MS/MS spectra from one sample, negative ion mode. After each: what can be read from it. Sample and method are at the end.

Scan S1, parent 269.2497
59.0125, 80% (C2H3O2-)
61.9868, 9%
68.0775, 6%
69.0578, 7%
119.9458, 8%
174.9207, 8%
237.8721, 10%
267.1975, 9%
267.2346, 8%
269.2495, 100% (precursor)
-> Ion formula C17H33O2-; adduct and structure open. Observed at 853 s. CE 24.

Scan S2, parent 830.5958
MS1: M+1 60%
108.1161, 8%
146.9653, 10%
217.1463, 7% (C11H21O4-)
279.2338, 13% (C18H31O2-)
281.2491, 100% (C18H33O2-)
282.2509, 10%
293.7562, 7%
367.2403, 8% (C21H36O3P-)
399.6645, 8%
514.5817, 9%
770.5685, 16% (C43H81NO8P-)
813.1374, 8%
-> [M+HCOO]- of PC 18:1_18:1, C44H84NO8P (rule-based lipid annotation). Observed at 857 s. CE 24.

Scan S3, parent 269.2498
59.0125, 82% (C2H3O2-)
61.9871, 15%
62.9431, 6%
119.9464, 10%
121.8787, 7%
140.1266, 8%
267.2333, 11%
269.2491, 100% (precursor)
-> Ion formula C17H33O2-; adduct and structure open. Observed at 866 s. CE 24.

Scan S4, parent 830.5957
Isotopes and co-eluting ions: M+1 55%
61.0511, 11%
61.9870, 14%
92.0719, 14% (C3H10NO2-)
100.1106, 14%
201.8494, 16%
279.2334, 31% (C18H31O2-)
281.2492, 100% (C18H33O2-)
391.8687, 14%
770.5708, 23% (C43H81NO8P-)
-> Level 3: PC 18:1_18:1 | C44H84NO8P | [M+HCOO]-. Observed at 868 s. CE 24.

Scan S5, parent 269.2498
59.0125, 57% (C2H3O2-)
61.9871, 7%
267.2338, 11%
269.2495, 100% (precursor)
-> Ion formula C17H33O2-; adduct and structure open. Observed at 877 s. CE 24.

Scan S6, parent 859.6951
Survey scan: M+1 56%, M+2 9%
61.9871, 15%
168.0430, 20% (C4H11NO4P-)
171.1275, 13%
179.1898, 14%
214.9482, 15%
475.0994, 16%
494.3456, 16%
798.6656, 17%
799.6745, 100% (C46H92N2O6P-)
800.6669, 45%
-> [M+HCOO]- of SM 42:1;O2, C47H95N2O6P (rule-based lipid annotation). Observed at 891 s. CE 24.

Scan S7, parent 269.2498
51.0454, 7%
54.0583, 8%
59.0125, 87% (C2H3O2-)
61.9871, 13%
71.0197, 8%
119.9454, 10%
124.1466, 9%
246.8004, 8%
267.1959, 9%
267.2337, 17%
269.2486, 100% (precursor)
-> Ion formula C17H33O2-; adduct and structure open. Observed at 900 s. CE 24.

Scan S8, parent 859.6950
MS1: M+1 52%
61.0646, 8% (C3H9O-)
61.9871, 17%
129.9745, 10%
149.9640, 10%
168.0426, 21% (C4H11NO4P-)
361.9550, 11%
741.3566, 12%
799.6695, 100% (C46H92N2O6P-)
800.6749, 41%
-> [M+HCOO]- of SM 42:1;O2, C47H95N2O6P (rule-based lipid annotation). Observed at 903 s. CE 24.

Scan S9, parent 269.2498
59.0125, 82% (C2H3O2-)
119.9460, 15%
184.9373, 14%
209.0676, 11%
237.8734, 9%
267.2330, 19%
269.2493, 100% (precursor)
-> Likely formula C17H34O2 ([M-H]-, ion C17H33O2-). Observed at 911 s. CE 24.

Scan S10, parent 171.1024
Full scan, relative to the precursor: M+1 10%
83.0241, 7%
89.0230, 10%
103.9556, 8%
127.0753, 14% (C7H11O2-)
127.1118, 29% (C8H15O-)
128.1156, 9%
153.0912, 9% (C9H13O2-)
169.0864, 8%
171.1019, 100% (precursor)
-> Ion formula C9H15O3-; adduct and structure open. Observed at 929 s. CE 24.

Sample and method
Species: Homo sapiens
Acquired on: Thermo Q Exactive Orbitrap
Study design: Untargeted lipidomics of three human cell types (THP1, K562 and mobilized peripheral blood CD34+ cells) at baseline, focusing on phospholipids relevant to endosomal antiviral immunity. The design compares cell types, each with three replicates, in both ionisation polarities.
Material: cultured cells
Strain: mobilized peripheral blood CD34+ cells
This injection: group: mPB-CD34+; chromatography: Reversed phase; ACQUITY UPLC HSS T3 (150 x 2.1mm,1.8um)
Dataset: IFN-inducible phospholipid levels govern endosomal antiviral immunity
